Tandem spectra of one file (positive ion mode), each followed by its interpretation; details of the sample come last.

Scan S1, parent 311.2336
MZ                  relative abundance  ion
84.081              999                 C5H10N+
156.011             77
156.077             110
182.154             170                 C11H20NO+
265.228             227                 C16H29N2O+ (CH2O2 lost)
311.233             264                 C17H31N2O3+ (precursor)
Annotation: The ion is C17H31N2O3+. Elutes at 3.8 min.

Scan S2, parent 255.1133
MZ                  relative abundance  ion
120.044             24                  C7H6NO+
167.073             24
169.088             26
182.097             51                  C13H12N+ (C2H3NO2 lost)
184.098             26
184.114             30
187.087             32                  C11H11N2O+ (C4H4O lost)
199.087             43                  C12H11N2O+ (C3H4O lost)
199.123             153                 C13H15N2+ (C2O2 lost)
209.108             43                  C14H13N2+ (CH2O2 lost)
210.092             102                 C14H12NO+ (CH3NO lost)
211.086             47                  C13H11N2O+ (C2H4O lost)
212.093             122
225.066             53                  C13H9N2O2+ (C2H6 lost)
227.083             243                 C13H11N2O2+ (C2H4 lost)
227.118             533                 C14H15N2O+ (CO lost)
237.102             46                  C15H13N2O+ (H2O lost)
238.087             26                  C15H12NO2+ (NH3 lost)
239.082             44                  C14H11N2O2+ (CH4 lost)
240.090             237                 C14H12N2O2+•
253.096             24
255.113             999                 C15H15N2O2+ (precursor)
Annotation: Ion C15H15N2O2+, likely [M+H]+ of C15H14N2O2; structure open. Elutes at 3.9 min.

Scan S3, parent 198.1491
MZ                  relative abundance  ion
55.055              49                  C4H7+
57.070              64                  C4H9+
85.065              49                  C5H9O+
93.070              64                  C7H9+
95.086              117                 C7H11+
107.086             128                 C8H11+ (C3H9NO2 lost)
109.101             55                  C8H13+ (C3H7NO2 lost)
111.044             999                 C6H7O2+ (C5H13N lost)
125.060             223                 C7H9O2+ (C4H11N lost)
127.076             41                  C7H11O2+ (C4H9N lost)
135.081             110                 C9H11O+ (C2H9NO lost)
135.117             263                 C10H15+ (CH5NO2 lost)
139.076             51                  C8H11O2+ (C3H9N lost)
145.101             226                 C11H13+ (2 H2O + NH3 lost)
153.128             92                  C10H17O+ (CH3NO lost)
163.112             324                 C11H15O+ (H2O + NH3 lost)
175.028             58
181.122             892                 C11H17O2+ (NH3 lost)
198.149             219                 C11H20NO2+ (precursor)
Annotation: The ion is C11H20NO2+. Elutes at 3.9 min.

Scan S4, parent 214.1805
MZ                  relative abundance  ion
69.070              68                  C5H9+
81.070              99                  C6H9+
95.086              110                 C7H11+
137.133             55                  C10H17+ (C2H7NO2 lost)
154.159             999                 C10H20N+ (C2H4O2 lost)
214.180             247                 C12H24NO2+ (precursor)
Annotation: Ion C12H24NO2+, likely [M+H]+ of C12H23NO2; structure open. Elutes at 3.9 min.
Ranked candidates for C12H23NO2 [M+H]+: 3-aminododec-6-enoic acid, CCCCCC=CCCC(N)CC(=O)O (0.32); not listed (0.68)

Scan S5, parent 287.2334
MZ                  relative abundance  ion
84.081              999                 C5H10N+
130.086             130                 C6H12NO2+
147.113             68                  C6H15N2O2+
224.201             260                 C14H26NO+ (CH5NO2 lost)
287.233             187                 C15H31N2O3+ (precursor)
Annotation: Ion C15H31N2O3+, likely [M+H]+ of C15H30N2O3; structure open. Class: Carboxylic acids and derivatives. Elutes at 3.9 min.
Ranked candidates for C15H30N2O3 [M+H]+: 2-amino-6-(nonanoylamino)hexanoic acid, CCCCCCCCC(=O)NCCCCC(N)C(=O)O (in silico) (0.10); CC(C)CCCCCC(=O)NC(CCCCN)C(=O)O (in silico) (0.06); Lys-C9:0, CCCCCCCCC(=O)NC(CCCCN)C(=O)O (in silico) (0.04); not listed (0.80)

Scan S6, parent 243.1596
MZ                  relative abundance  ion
55.018              43                  C3H3O+
56.965              46
69.070              49                  C5H9+
71.050              76                  C4H7O+
71.086              589                 C5H11+
81.070              55                  C6H9+
84.081              294
85.065              49                  C5H9O+
99.081              722                 C6H11O+
113.060             61                  C6H9O2+
130.086             47
133.102             65                  C10H13+
141.128             999                 C9H17O+
147.116             57                  C11H15+ (C2H8O4 lost)
165.128             57                  C11H17O+ (C2H6O3 lost)
169.123             670                 C10H17O2+ (C3H6O2 lost)
172.087             60
180.138             143
193.123             59                  C12H17O2+ (CH6O2 lost)
211.133             153                 C12H19O3+ (CH4O lost)
216.077             68
225.149             89                  C13H21O3+ (H2O lost)
Annotation: C13H23O4+ fits the precursor and fragments; [M+H]+ of C13H22O4. Structure not assigned. Elutes at 3.9 min.

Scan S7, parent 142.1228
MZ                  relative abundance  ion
55.018              19                  C3H3O+ (C5H13N lost)
55.055              11                  C4H7+ (C4H9NO lost)
57.070              11                  C4H9+ (C4H7NO lost)
58.066              157                 C3H8N+ (C5H8O lost)
71.050              27                  C4H7O+ (C4H9N lost)
71.086              30                  C5H11+ (C3H5NO lost)
72.045              45                  C3H6NO+ (C5H10 lost)
72.053              16
72.089              41
72.937              11
82.073              12
85.065              62                  C5H9O+ (C3H7N lost)
86.060              126                 C4H8NO+ (C4H8 lost)
99.080              13                  C6H11O+ (C2H5N lost)
100.084             25
107.086             58                  C8H11+ (H2O + NH3 lost)
113.964             31
118.968             16
124.112             164                 C8H14N+ (H2O lost)
125.096             11                  C8H13O+ (NH3 lost)
131.974             17
142.123             999                 C8H16NO+ (precursor)
Annotation: The ion is C8H16NO+. Elutes at 3.9 min.

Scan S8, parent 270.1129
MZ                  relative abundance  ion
56.050              291                 C3H6N+
82.065              19                  C5H8N+
128.071             204                 C6H10NO2+
173.060             22                  C11H9O2+ (C5H7NO lost)
179.086             21                  C14H11+ (C2H5NO3 lost)
195.082             29                  C14H11O+ (C2H5NO2 lost)
197.097             37                  C14H13O+ (C2H3NO2 lost)
199.075             19                  C13H11O2+ (C3H5NO lost)
206.097             27                  C15H12N+ (CH2O2 + H2O lost)
207.080             26                  C15H11O+ (CH5NO2 lost)
209.097             69                  C15H13O+ (CH3NO2 lost)
210.092             24                  C14H12NO+ (C2H4O2 lost)
211.076             25                  C14H11O2+ (C2H5NO lost)
224.108             39                  C15H14NO+ (CH2O2 lost)
225.091             105                 C15H13O2+ (CH3NO lost)
226.123             18                  C15H16NO+ (CO2 lost)
227.071             48                  C14H11O3+ (C2H5N lost)
235.075             17                  C16H11O2+ (H2O + NH3 lost)
241.086             34                  C15H13O3+ (CH3N lost)
252.102             146                 C16H14NO2+ (H2O lost)
253.086             183                 C16H13O3+ (NH3 lost)
270.113             999                 C16H16NO3+ (precursor)
Annotation: The ion is C16H16NO3+. Elutes at 3.9 min.

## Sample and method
Source given for the study: Bacteria
Mass spectrometer: Q Exactive
Treatment: iron added
Strain: JB182
Title: Cheese culture extracts 20190516
Keywords: cheese, bacteria, siderophore
